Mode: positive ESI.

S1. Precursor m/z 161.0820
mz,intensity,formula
79.030,11,C4H3N2+ (C4H6N2 lost)
92.050,9,C6H6N+ (C2H3N3 lost)
93.045,51,C5H5N2+ (C3H4N2 lost)
95.061,14,C5H7N2+ (C3H2N2 lost)
96.045,21,
105.034,38,
105.070,10,
107.062,4,
108.057,7,
111.056,9,
117.072,6,
119.061,15,C7H7N2+ (CH2N2 lost)
120.056,83,C6H6N3+ (C2H3N lost)
121.064,25,C6H7N3+•
133.066,11,
133.103,5,
134.071,15,C7H8N3+ (HCN lost)
145.066,5,
161.084,100,
Interpretation: Composition C8H9N4+; not identified further. Estimated probability 0.97. Retention time: 0.1 min.

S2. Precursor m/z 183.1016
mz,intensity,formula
81.070,36,C6H9+
83.087,23,
93.071,29,C7H9+ (C3H6O3 lost)
95.050,77,C6H7O+ (C4H8O2 lost)
95.086,54,C7H11+ (C3H4O3 lost)
97.066,19,
97.103,15,
99.045,33,C5H7O2+ (C5H8O lost)
105.034,100,C7H5O+ (C3H10O2 lost)
107.087,21,
109.066,20,
109.102,37,C8H13+ (C2H2O3 lost)
111.082,15,C7H11O+ (C3H4O2 lost)
123.044,72,C7H7O2+ (C3H8O lost)
123.081,31,C8H11O+ (C2H4O2 lost)
125.025,15,
125.060,68,C7H9O2+ (C3H6O lost)
137.096,31,C9H13O+ (CH2O2 lost)
140.049,22,
147.081,12,C10H11O+ (2 H2O lost)
153.018,34,
153.054,58,C8H9O3+ (C2H6 lost)
154.064,15,
155.070,27,C8H11O3+ (C2H4 lost)
157.051,33,
165.091,33,C10H13O2+ (H2O lost)
170.057,34,
183.104,24,C10H15O3+ precursor
Interpretation: C10H15O3+; most likely C10H14O3 as [M+H]+. No structure assigned. Estimated probability 0.84. Retention time: 0.2 min.

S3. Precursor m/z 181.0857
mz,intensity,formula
79.056,15,
81.071,29,C6H9+
83.050,9,C5H7O+ (C5H6O2 lost)
93.070,30,C7H9+ (C3H4O3 lost)
95.050,64,C6H7O+ (C4H6O2 lost)
95.086,40,C7H11+ (C3H2O3 lost)
97.066,21,
99.045,30,C5H7O2+ (C5H6O lost)
105.034,100,C7H5O+ (C3H8O2 lost)
107.087,26,
109.066,17,
109.103,18,
111.046,18,
111.081,11,C7H11O+ (C3H2O2 lost)
121.067,21,
121.103,25,
123.044,84,C7H7O2+ (C3H6O lost)
123.081,32,C8H11O+ (C2H2O2 lost)
125.062,51,
135.080,33,C9H11O+ (CH2O2 lost)
137.097,31,C9H13O+ (CO2 lost)
147.082,8,
153.092,13,C9H13O2+ (CO lost)
155.073,20,
163.078,22,
163.150,16,
165.093,24,
181.089,33,C10H13O3+ precursor
Interpretation: Composition C10H13O3+; not identified further. Estimated probability 0.99. Retention time: 0.5 min.
Candidates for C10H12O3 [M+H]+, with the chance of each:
- CCC1OC1c1ccc(=O)oc1C 0.14
- Nigrosirpexin F, CC(=O)CCCC1=CC(=O)C(O)=C1 0.04
- 2-hydroxypropyl benzoate, CC(O)COC(=O)c1ccccc1 0.04
- none of these 0.78

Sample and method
Listed for the study as a whole: Homo sapiens, environmental samples
Mass spectrometer: Orbitrap (Q-Exactive)
Preparation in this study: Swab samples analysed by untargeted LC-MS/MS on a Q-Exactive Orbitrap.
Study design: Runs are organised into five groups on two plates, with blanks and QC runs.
Material: swab
